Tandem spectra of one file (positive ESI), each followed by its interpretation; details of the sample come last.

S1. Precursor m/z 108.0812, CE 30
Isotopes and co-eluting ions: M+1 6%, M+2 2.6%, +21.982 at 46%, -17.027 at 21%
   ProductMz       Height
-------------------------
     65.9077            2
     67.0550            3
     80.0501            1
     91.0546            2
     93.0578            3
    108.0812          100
Composition C7H10N+; not identified further. Elutes at 9.0 min.
Peaks: 108.0812 = C7H10N+ (precursor) | 93.0578 = C6H7N+• | 91.0546 = C7H7+ | 80.0501 = C5H6N+ | 67.0550 = C5H7+

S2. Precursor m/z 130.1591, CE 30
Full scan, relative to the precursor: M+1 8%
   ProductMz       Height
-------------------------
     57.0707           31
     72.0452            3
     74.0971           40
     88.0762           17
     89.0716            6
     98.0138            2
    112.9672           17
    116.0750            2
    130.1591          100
Composition C8H20N+; not identified further. Elutes at 9.0 min.
Peaks: 130.1591 = C8H20N+ (precursor) | 74.0971 = C4H12N+ | 57.0707 = C4H9+

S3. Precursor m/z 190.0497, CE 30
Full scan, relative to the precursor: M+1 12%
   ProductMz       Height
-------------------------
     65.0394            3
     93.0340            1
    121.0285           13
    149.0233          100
Composition C10H8NO3+; not identified further. Elutes at 8.9 min.
Peaks: 149.0233 = C8H5O3+ | 121.0285 = C7H5O2+

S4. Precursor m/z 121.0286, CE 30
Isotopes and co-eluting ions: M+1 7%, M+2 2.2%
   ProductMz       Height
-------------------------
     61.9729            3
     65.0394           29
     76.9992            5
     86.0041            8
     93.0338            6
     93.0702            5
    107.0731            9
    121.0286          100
Composition C7H5O2+; not identified further. Elutes at 8.9 min.
Peaks: 121.0286 = C7H5O2+ (precursor) | 93.0338 = C6H5O+ | 65.0394 = C5H5+

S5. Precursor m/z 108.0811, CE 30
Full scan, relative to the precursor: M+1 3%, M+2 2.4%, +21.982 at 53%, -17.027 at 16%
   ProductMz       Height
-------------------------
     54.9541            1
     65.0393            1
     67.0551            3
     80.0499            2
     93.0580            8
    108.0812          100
Composition C7H10N+; not identified further. Elutes at 8.9 min.
Peaks: 108.0812 = C7H10N+ (precursor) | 93.0580 = C6H7N+• | 80.0499 = C5H6N+ | 67.0551 = C5H7+ | 65.0393 = C5H5+

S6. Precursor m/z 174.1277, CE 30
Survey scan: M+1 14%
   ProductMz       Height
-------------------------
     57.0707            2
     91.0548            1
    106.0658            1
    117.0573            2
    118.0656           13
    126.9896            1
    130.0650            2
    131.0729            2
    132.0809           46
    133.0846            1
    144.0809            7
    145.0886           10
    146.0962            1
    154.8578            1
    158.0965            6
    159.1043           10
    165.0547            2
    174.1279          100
[M+H]+, C12H15N, CC1=CC(C)(C)Nc2ccccc21, 2,2,4-Trimethyl-1,2-dihydroquinoline [level 2]. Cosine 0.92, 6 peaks. Elutes at 8.9 min.
Peaks: 174.1279 = C12H16N+ (precursor) | 159.1043 = C11H13N+• | 158.0965 = C11H12N+ | 145.0886 = C10H11N+• | 144.0809 = C10H10N+ | 132.0809 = C9H10N+ | 118.0656 = C8H8N+

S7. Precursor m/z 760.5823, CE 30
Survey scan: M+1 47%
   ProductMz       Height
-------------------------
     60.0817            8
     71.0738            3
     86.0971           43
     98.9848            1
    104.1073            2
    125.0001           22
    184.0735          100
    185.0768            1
Level 3: PC 34:1 | C42H82NO8P | [M+H]+. Elutes at 8.9 min.
Peaks: 184.0735 = C5H15NO4P+ | 125.0001 = C2H6O4P+ | 86.0971 = C5H12N+ | 60.0817 = C3H10N+

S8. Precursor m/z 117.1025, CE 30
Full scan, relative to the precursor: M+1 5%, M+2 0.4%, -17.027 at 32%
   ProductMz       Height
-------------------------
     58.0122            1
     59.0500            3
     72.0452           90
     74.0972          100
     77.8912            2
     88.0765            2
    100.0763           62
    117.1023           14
Composition C5H13N2O+; not identified further. Elutes at 9.0 min.
Peaks: 117.1023 = C5H13N2O+ (precursor) | 100.0763 = C5H10NO+ | 74.0972 = C4H12N+ | 72.0452 = C3H6NO+

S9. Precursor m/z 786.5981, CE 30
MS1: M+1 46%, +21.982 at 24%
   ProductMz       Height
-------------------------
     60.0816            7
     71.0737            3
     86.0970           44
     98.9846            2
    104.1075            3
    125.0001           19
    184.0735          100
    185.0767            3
Fragments are those of a phosphatidylcholine. Mass fits PC 36:2, C44H84NO8P, as [M+H]+. Elutes at 9.0 min.
Peaks: 184.0735 = C5H15NO4P+ | 125.0001 = C2H6O4P+ | 86.0970 = C5H12N+ | 60.0816 = C3H10N+

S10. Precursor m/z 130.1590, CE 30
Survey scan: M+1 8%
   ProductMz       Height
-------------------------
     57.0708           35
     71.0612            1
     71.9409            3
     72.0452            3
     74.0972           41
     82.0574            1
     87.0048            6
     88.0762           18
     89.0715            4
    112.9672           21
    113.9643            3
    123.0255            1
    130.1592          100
Composition C8H20N+; not identified further. Elutes at 8.9 min.
Peaks: 130.1592 = C8H20N+ (precursor) | 74.0972 = C4H12N+ | 57.0708 = C4H9+

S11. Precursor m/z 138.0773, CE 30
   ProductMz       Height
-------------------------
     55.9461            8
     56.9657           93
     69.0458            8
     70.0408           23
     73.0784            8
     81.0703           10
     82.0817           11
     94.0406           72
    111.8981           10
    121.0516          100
Composition C5H8N5+; not identified further. Elutes at 8.9 min.
Peaks: 121.0516 = C5H5N4+ | 94.0406 = C4H4N3+ | 69.0458 = C3H5N2+

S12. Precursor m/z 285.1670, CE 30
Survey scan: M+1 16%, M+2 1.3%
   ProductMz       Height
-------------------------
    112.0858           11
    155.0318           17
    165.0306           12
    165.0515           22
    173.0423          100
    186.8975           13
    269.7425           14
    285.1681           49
No annotation. Elutes at 9.0 min.

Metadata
MS platform: Thermo Q Exactive Orbitrap
Run type: pooled QC
Method: positive mode, reversed phase
Run details: material: Cultured cells; chromatography: Reversed phase; Acquity UPLC HSS T3 (150 x 2.1mm,1.8um)
Project: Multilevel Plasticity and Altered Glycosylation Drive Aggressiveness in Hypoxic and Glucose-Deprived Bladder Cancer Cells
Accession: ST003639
